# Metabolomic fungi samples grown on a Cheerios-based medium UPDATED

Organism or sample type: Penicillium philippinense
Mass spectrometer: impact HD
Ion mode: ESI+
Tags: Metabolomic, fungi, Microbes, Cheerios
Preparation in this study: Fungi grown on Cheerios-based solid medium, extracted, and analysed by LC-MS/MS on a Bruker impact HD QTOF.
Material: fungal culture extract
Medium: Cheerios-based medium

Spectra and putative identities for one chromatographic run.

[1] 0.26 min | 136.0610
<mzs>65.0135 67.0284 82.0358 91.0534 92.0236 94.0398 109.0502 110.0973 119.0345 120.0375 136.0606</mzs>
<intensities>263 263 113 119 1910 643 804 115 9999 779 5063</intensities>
<ann>"" "" "" "" "C4H2N3+ (loss of CH4N2)" "C4H4N3+ (loss of CH2N2)" "C4H5N4+ (loss of HCN)" "" "C5H3N4+ (loss of NH3)" "" "C5H6N5+ precursor"</ann>
-> Composition C5H6N5+; not identified further.

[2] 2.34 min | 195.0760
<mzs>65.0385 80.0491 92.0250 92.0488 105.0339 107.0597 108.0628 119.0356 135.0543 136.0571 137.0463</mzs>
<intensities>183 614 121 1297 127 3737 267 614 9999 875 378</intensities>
<ann>"" "C5H6N+ (loss of C4H5NO3)" "" "C6H6N+ (loss of C3H5NO3)" "" "C6H7N2+ (loss of C3H4O3)" "" "" "C7H7N2O+ (loss of C2H4O2)" "" ""</ann>
-> Ion C9H11N2O3+, likely [M+H]+ of C9H10N2O3; structure open.

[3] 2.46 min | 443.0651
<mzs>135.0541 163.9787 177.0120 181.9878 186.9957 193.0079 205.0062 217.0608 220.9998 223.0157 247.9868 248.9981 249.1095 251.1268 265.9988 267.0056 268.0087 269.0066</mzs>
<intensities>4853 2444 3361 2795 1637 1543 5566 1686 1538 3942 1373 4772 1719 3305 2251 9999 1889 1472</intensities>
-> Unassigned.

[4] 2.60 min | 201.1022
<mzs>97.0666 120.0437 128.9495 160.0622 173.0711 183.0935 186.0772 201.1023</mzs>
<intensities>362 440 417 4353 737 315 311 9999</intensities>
<ann>"" "C7H6NO+ (loss of C5H7N)" "" "C9H8N2O+•" "" "" "" "C12H13N2O+ precursor"</ann>
-> Ion C12H13N2O+, likely [M+H]+ of C12H12N2O; structure open.
Candidates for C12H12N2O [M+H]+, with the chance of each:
  O=c1c2ccccc2nc2n1CCCC2: 13%
  Oc1cccc2nc3c(nc12)CCCC3 (in silico): 4%
  Oc1ccc2c(c1)N=C1CC=CCC1N2 (in silico): 3%
  not listed: 80%

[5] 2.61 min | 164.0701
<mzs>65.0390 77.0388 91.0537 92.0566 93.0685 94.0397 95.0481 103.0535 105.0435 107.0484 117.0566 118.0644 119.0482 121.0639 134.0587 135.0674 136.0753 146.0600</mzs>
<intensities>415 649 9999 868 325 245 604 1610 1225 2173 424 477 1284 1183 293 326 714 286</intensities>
<ann>"C5H5+ (loss of C4H5NO2)" "C6H5+ (loss of C3H5NO2)" "C7H7+ (loss of C2H3NO2)" "" "" "" "C6H7O+ (loss of C3H3NO)" "C8H7+ (loss of CH3NO2)" "" "C7H7O+ (loss of C2H3NO)" "" "C8H8N+ (loss of CH2O2)" "C8H7O+ (loss of CH3NO)" "C8H9O+ (loss of HNCO)" "" "" "C8H10NO+ (loss of CO)" ""</ann>
-> Composition C9H10NO2+; not identified further.

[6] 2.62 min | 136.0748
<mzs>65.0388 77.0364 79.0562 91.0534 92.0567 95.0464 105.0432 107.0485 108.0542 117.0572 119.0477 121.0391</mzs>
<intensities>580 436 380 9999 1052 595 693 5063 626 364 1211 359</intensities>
<ann>"C5H5+ (loss of C3H5NO)" "" "" "C7H7+ (loss of CH3NO)" "" "" "" "C7H7O+ (loss of CH3N)" "" "" "C8H7O+ (loss of NH3)" ""</ann>
-> Composition C8H10NO+; not identified further.

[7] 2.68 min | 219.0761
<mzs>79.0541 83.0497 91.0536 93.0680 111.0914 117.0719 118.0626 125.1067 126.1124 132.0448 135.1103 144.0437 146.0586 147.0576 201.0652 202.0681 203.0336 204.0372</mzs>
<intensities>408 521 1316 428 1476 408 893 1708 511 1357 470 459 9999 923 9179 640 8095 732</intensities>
<ann>"C6H7+ (loss of C5H4N2O3)" "" "C7H7+ (loss of C4H4N2O3)" "" "" "" "" "" "" "" "" "C9H6NO+ (loss of C2H5NO2)" "C9H8NO+ (loss of C2H3NO2)" "" "C11H9N2O2+ (loss of H2O)" "" "" ""</ann>
-> Ion C11H11N2O3+, likely [M+H]+ of C11H10N2O3; structure open.
Candidates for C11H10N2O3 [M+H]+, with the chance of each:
  Albuquinone A, CNC1=CC(=O)c2cc(CO)ncc2C1=O: 7%
  Vasicinolone, O=c1c2cc(O)ccc2nc2n1CCC2O: 5%
  not listed: 88%

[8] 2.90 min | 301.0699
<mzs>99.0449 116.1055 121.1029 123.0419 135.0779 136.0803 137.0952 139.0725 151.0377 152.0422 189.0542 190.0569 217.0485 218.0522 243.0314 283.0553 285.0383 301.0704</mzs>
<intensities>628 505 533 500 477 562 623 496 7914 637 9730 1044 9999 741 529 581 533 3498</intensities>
<ann>"" "" "" "" "" "" "" "" "C8H7O3+ (loss of C8H6O3)" "" "C11H9O3+ (loss of C5H4O3)" "" "C12H9O4+ (loss of C4H4O2)" "" "" "" "C15H9O6+ (loss of CH4)" "C16H13O6+ precursor"</ann>
-> Composition C16H13O6+; not identified further.

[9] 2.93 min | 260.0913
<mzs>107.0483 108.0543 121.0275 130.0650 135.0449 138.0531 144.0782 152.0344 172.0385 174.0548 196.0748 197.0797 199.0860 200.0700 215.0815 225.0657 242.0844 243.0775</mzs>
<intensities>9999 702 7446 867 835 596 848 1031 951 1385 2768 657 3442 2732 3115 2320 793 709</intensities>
<ann>"C7H7O+ (loss of C7H7NO3)" "" "C7H5O2+ (loss of C7H9NO2)" "C9H8N+ (loss of C5H6O4)" "" "" "" "" "C10H6NO2+ (loss of C4H8O2)" "C10H8NO2+ (loss of C4H6O2)" "C13H10NO+ (loss of CH2O2 + H2O)" "" "" "C12H10NO2+ (loss of C2H4O2)" "" "" "" ""</ann>
-> Composition C14H14NO4+; not identified further.

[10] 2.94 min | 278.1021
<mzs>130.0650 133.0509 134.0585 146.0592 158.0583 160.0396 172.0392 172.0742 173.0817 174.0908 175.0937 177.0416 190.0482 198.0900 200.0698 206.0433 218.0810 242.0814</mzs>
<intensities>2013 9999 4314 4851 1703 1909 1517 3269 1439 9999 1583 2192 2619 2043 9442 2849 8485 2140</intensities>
<ann>"C9H8N+ (loss of C5H8O5)" "C8H7NO+•" "C8H8NO+ (loss of C6H8O4)" "C9H8NO+ (loss of C5H8O4)" "C10H8NO+ (loss of C4H8O4)" "" "C10H6NO2+ (loss of C4H10O3)" "C11H10NO+ (loss of C3H6O4)" "C11H11NO+•" "C11H12NO+ (loss of C3H4O4)" "" "C9H7NO3+•" "C10H8NO3+ (loss of C4H8O2)" "C13H12NO+ (loss of CH4O4)" "C12H10NO2+ (loss of C2H6O3)" "C10H8NO4+ (loss of C4H8O)" "C12H12NO3+ (loss of C2H4O2)" ""</ann>
-> Ion C14H16NO5+, likely [M+H]+ of C14H15NO5; structure open.
Candidates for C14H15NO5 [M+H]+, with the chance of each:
  Nigrospin A, CC1(C)Oc2ccc3c(C(=O)O)c[nH]c3c2C(O)C1O: 38%
  not listed: 62%

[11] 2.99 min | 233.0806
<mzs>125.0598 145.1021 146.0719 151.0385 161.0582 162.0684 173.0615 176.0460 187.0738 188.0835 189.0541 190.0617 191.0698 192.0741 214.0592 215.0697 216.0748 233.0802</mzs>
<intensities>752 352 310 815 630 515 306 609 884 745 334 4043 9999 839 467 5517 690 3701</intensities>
<ann>"C7H9O2+ (loss of C6H4O2)" "" "" "C8H7O3+ (loss of C5H6O)" "C10H9O2+ (loss of C3H4O2)" "" "" "" "C12H11O2+ (loss of CH2O2)" "" "" "C11H10O3+•" "C11H11O3+ (loss of C2H2O)" "" "" "C13H11O3+ (loss of H2O)" "" "C13H13O4+ precursor"</ann>
-> Composition C13H13O4+; not identified further.

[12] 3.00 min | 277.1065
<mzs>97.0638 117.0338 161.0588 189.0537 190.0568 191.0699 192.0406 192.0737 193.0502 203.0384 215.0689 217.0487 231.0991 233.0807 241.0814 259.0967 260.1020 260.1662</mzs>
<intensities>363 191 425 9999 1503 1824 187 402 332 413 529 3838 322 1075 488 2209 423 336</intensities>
<ann>"" "" "C10H9O2+ (loss of C5H8O3)" "C11H9O3+ (loss of C4H8O2)" "" "C11H11O3+ (loss of C4H6O2)" "" "" "" "" "C13H11O3+ (loss of C2H6O2)" "C12H9O4+ (loss of C3H8O)" "" "C13H13O4+ (loss of C2H4O)" "" "" "" ""</ann>
-> Ion C15H17O5+, likely [M+H]+ of C15H16O5; structure open.

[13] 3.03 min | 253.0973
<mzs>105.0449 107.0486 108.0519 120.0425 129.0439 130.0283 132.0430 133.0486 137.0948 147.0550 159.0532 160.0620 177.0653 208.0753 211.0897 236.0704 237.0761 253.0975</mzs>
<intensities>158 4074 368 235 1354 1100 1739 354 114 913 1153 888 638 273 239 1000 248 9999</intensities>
<ann>"" "C7H7O+ (loss of C8H6N2O)" "" "" "C8H5N2+ (loss of C7H8O2)" "" "C8H6NO+ (loss of C7H7NO)" "" "" "C8H7N2O+ (loss of C7H6O)" "" "C9H8N2O+•" "" "C14H10NO+ (loss of CH3NO)" "" "C15H10NO2+ (loss of NH3)" "" "C15H13N2O2+ precursor"</ann>
-> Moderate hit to 2-[(4-hydroxyphenyl)methyl]-3,4-dihydroquinazolin-4-one, O=c1[nH]c(Cc2ccc(O)cc2)nc2ccccc12; C15H12N2O2 as [M+H]+. The formula is firmer than the structure.

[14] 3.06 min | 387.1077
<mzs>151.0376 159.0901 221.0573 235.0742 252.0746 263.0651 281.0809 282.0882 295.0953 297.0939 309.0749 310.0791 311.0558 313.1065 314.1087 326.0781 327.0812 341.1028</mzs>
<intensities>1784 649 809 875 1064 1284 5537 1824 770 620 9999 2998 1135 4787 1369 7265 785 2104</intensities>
<ann>"C8H7O3+" "" "C15H9O2+ (loss of C5H10O6)" "C16H11O2+ (loss of C4H8O6)" "" "" "" "C17H14O4+•" "C18H15O4+ (loss of C2H4O4)" "" "C18H13O5+ (loss of C2H6O3)" "" "" "C18H17O5+ (loss of C2H2O3)" "" "C18H14O6+•" "" ""</ann>
-> Ion C20H19O8+, likely [M+H]+ of C20H18O8; structure open.

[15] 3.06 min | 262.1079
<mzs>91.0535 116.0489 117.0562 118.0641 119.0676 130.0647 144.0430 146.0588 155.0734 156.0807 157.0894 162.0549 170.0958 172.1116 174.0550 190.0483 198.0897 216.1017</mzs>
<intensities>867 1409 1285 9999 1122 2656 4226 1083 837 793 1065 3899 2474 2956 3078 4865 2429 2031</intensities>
<ann>"C7H7+ (loss of C7H9NO4)" "C8H6N+ (loss of C6H10O4)" "C8H7N+•" "C8H8N+ (loss of C6H8O4)" "" "C9H8N+ (loss of C5H8O4)" "C9H6NO+ (loss of C5H10O3)" "C9H8NO+ (loss of C5H8O3)" "" "C11H10N+ (loss of C3H6O4)" "" "C9H8NO2+ (loss of C5H8O2)" "C12H12N+ (loss of C2H4O4)" "C12H14N+ (loss of C2H2O4)" "" "C10H8NO3+ (loss of C4H8O)" "C13H12NO+ (loss of CH2O2 + H2O)" "C13H14NO2+ (loss of CH2O2)"</ann>
-> Ion C14H16NO4+, likely [M+H]+ of C14H15NO4; structure open.

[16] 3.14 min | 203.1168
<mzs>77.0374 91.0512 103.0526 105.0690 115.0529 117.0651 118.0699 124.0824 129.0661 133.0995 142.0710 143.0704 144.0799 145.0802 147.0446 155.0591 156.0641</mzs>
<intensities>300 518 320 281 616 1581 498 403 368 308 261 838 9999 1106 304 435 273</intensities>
<ann>"" "" "" "" "C9H7+ (loss of C3H8N2O)" "" "" "" "" "" "" "" "C10H10N+ (loss of C2H5NO)" "" "" "C10H7N2+ (loss of C2H8O)" ""</ann>
-> Best ion formula, uncertain: C12H15N2O+. May be an in-source fragment.

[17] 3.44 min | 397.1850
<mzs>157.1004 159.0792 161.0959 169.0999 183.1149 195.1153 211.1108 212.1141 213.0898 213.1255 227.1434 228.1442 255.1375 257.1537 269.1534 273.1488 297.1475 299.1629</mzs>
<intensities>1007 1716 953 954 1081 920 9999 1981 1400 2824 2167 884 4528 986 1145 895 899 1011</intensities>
<ann>"C12H13+" "C11H11O+" "C11H13O+" "C13H13+" "C14H15+" "C15H15+" "C15H15O+ (loss of C5H14O7)" "" "C14H13O2+ (loss of C6H16O6)" "C15H17O+ (loss of C5H12O7)" "" "" "C17H19O2+ (loss of C3H10O6)" "" "C18H21O2+ (loss of C2H8O6)" "" "C19H21O3+ (loss of CH8O5)" "C19H23O3+ (loss of CH6O5)"</ann>
-> Ion C20H29O8+, likely [M+H]+ of C20H28O8; structure open.

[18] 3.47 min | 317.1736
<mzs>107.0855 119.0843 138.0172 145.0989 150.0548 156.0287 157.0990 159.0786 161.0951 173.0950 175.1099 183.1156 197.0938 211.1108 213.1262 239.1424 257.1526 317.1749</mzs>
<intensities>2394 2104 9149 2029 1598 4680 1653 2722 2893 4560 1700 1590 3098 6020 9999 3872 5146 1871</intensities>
<ann>"C8H11+" "C9H11+ (loss of C10H14O4)" "" "" "" "" "" "C11H11O+ (loss of C8H14O3)" "C11H13O+ (loss of C8H12O3)" "C12H13O+ (loss of C7H12O3)" "C12H15O+ (loss of C7H10O3)" "C14H15+ (loss of C5H10O4)" "" "C15H15O+ (loss of C4H10O3)" "C15H17O+ (loss of C4H8O3)" "C17H19O+ (loss of C2H6O3)" "C17H21O2+ (loss of C2H4O2)" "C19H25O4+ precursor"</ann>
-> Composition C19H25O4+; not identified further.

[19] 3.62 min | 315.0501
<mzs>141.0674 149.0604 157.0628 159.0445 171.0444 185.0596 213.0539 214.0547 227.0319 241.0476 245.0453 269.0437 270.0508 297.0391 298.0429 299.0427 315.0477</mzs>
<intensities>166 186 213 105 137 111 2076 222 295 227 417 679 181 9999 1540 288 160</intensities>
<ann>"" "" "" "" "" "C12H9O2+ (loss of C4H2O5)" "C13H9O3+ (loss of C3H2O4)" "" "C13H7O4+ (loss of C3H4O3)" "C14H9O4+ (loss of C2H2O3)" "" "C15H9O5+ (loss of CH2O2)" "" "C16H9O6+ (loss of H2O)" "" "" "C16H11O7+ precursor"</ann>
-> Putatively Endocrocin (C16H10O7, [M+H]+): Cc1cc2c(c(O)c1C(=O)O)C(=O)c1c(O)cc(O)cc1C2=O A positional isomer or stereoisomer could give the same spectrum.

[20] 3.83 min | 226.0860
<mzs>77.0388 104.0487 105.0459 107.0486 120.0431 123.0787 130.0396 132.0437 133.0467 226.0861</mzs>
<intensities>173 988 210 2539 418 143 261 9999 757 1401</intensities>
<ann>"" "C7H6N+ (loss of C7H6O2)" "" "C7H7O+ (loss of C7H5NO)" "C7H6NO+ (loss of C7H6O)" "" "" "C8H6NO+ (loss of C6H6O)" "" "C14H12NO2+ precursor"</ann>
-> Ion C14H12NO2+, likely [M+H]+ of C14H11NO2; structure open.

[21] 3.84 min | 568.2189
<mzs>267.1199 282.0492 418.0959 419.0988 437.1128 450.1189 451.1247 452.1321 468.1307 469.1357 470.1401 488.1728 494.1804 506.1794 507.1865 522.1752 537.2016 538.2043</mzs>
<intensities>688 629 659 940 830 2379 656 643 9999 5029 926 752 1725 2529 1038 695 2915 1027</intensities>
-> No confident match or formula.

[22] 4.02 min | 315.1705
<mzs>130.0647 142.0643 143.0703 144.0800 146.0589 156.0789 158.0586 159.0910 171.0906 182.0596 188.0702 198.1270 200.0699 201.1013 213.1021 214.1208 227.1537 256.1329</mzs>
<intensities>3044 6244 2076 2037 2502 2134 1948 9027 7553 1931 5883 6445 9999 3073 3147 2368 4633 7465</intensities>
<ann>"C9H8N+ (loss of C9H15NO3)" "C10H8N+ (loss of C8H15NO3)" "" "C10H10N+ (loss of C8H13NO3)" "C9H8NO+ (loss of C9H15NO2)" "C11H10N+ (loss of C7H13NO3)" "C10H8NO+ (loss of C8H15NO2)" "C10H11N2+ (loss of C8H12O3)" "C11H11N2+ (loss of C7H12O3)" "C12H8NO+ (loss of C6H15NO2)" "C11H10NO2+ (loss of C7H13NO)" "C14H16N+ (loss of C4H7NO3)" "C12H10NO2+ (loss of C6H13NO)" "C12H13N2O+ (loss of C6H10O2)" "C13H13N2O+ (loss of C5H10O2)" "C14H16NO+ (loss of C4H7NO2)" "C15H19N2+ (loss of C3H4O3)" "C16H18NO2+ (loss of C2H5NO)"</ann>
-> Ion C18H23N2O3+, likely [M+H]+ of C18H22N2O3; structure open.

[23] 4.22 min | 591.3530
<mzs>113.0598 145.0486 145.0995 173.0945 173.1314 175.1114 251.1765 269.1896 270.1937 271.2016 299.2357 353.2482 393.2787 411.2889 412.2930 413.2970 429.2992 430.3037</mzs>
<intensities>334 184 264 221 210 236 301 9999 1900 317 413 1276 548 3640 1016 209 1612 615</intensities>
<ann>"" "" "" "" "" "" "" "C19H25O+" "" "" "C21H31O+" "" "" "C27H39O3+ (loss of C6H12O6)" "" "" "C27H41O4+ (loss of C6H10O5)" ""</ann>
-> Ion C33H51O9+, likely [M+H]+ of C33H50O9; structure open. Class: Steroids and steroid derivatives.

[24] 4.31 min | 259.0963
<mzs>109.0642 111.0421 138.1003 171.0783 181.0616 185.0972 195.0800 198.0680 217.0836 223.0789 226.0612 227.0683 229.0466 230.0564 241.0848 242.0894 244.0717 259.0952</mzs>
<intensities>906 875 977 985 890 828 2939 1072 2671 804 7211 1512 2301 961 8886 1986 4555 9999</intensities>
<ann>"C7H9O+ (loss of C8H6O3)" "" "" "" "" "" "C14H11O+ (loss of CH2O2 + H2O)" "" "C13H13O3+ (loss of C2H2O)" "" "C14H10O3+•" "C14H11O3+ (loss of CH4O)" "" "C13H10O4+•" "C15H13O3+ (loss of H2O)" "" "C14H12O4+•" "C15H15O4+ precursor"</ann>
-> Ion C15H15O4+, likely [M+H]+ of C15H14O4; structure open.

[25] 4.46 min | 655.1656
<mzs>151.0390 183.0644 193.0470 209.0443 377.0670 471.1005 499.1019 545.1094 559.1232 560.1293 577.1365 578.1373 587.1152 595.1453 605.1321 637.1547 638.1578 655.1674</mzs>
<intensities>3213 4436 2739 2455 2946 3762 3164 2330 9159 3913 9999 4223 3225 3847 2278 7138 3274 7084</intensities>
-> No annotation.

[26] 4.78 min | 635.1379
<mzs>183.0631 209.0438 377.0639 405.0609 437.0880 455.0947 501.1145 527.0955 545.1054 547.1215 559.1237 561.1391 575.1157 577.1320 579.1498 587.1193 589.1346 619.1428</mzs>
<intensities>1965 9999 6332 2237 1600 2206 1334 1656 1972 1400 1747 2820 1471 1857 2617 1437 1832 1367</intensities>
<ann>"C9H11O4+" "C10H9O5+" "C21H13O7+" "" "" "C23H19O10+ (loss of C9H8O4)" "C28H21O9+ (loss of C4H6O5)" "C29H19O10+ (loss of C3H8O4)" "C29H21O11+ (loss of C3H6O3)" "C29H23O11+ (loss of C3H4O3)" "" "" "C30H23O12+ (loss of C2H4O2)" "C30H25O12+ (loss of C2H2O2)" "" "" "" ""</ann>
-> Ion C32H27O14+, likely [M+H]+ of C32H26O14; structure open.

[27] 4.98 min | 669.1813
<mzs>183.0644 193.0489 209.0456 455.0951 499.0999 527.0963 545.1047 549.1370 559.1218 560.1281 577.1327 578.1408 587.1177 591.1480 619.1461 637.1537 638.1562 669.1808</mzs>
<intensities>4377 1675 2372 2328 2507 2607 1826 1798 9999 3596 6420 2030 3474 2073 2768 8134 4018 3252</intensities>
<ann>"C9H11O4+" "C10H9O4+" "" "C23H19O10+" "" "" "" "C29H25O11+ (loss of C4H8O4)" "C30H23O11+ (loss of C3H10O4)" "" "C30H25O12+ (loss of C3H8O3)" "C30H26O12+•" "C31H23O12+ (loss of C2H10O3)" "C31H27O12+ (loss of C2H6O3)" "" "C32H29O14+ (loss of CH4O)" "" "C33H33O15+ precursor"</ann>
-> Ion C33H33O15+, likely [M+H]+ of C33H32O15; structure open.

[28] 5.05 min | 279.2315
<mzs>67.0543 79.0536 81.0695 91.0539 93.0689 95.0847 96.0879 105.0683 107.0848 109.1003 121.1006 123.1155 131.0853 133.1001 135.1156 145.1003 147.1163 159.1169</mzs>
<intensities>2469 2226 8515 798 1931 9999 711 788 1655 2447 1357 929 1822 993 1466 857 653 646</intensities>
<ann>"C5H7+" "C6H7+" "C6H9+ (loss of C12H22O2)" "C7H7+ (loss of C11H24O2)" "C7H9+ (loss of C11H22O2)" "C7H11+ (loss of C11H20O2)" "" "C8H9+ (loss of C10H22O2)" "C8H11+ (loss of C10H20O2)" "C8H13+ (loss of C10H18O2)" "C9H13+ (loss of C9H18O2)" "C9H15+ (loss of C9H16O2)" "C10H11+ (loss of C8H20O2)" "C10H13+ (loss of C8H18O2)" "C10H15+ (loss of C8H16O2)" "C11H13+ (loss of C7H18O2)" "C11H15+ (loss of C7H16O2)" ""</ann>
-> Composition C18H31O2+; not identified further. Class: Fatty Acyls.

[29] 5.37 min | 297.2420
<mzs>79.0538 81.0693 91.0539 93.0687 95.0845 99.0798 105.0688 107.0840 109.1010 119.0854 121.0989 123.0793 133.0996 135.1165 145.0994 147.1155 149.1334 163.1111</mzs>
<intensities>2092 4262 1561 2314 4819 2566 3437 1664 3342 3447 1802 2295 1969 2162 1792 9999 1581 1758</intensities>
<ann>"C6H7+" "C6H9+" "C7H7+" "C7H9+" "C7H11+" "C6H11O+ (loss of C12H22O2)" "C8H9+ (loss of C10H24O3)" "C8H11+ (loss of C10H22O3)" "C8H13+ (loss of C10H20O3)" "C9H11+ (loss of C9H22O3)" "" "C8H11O+ (loss of C10H22O2)" "C10H13+ (loss of C8H20O3)" "C10H15+ (loss of C8H18O3)" "C11H13+ (loss of C7H20O3)" "C11H15+ (loss of C7H18O3)" "" "C11H15O+ (loss of C7H18O2)"</ann>
-> Composition C18H33O3+; not identified further.
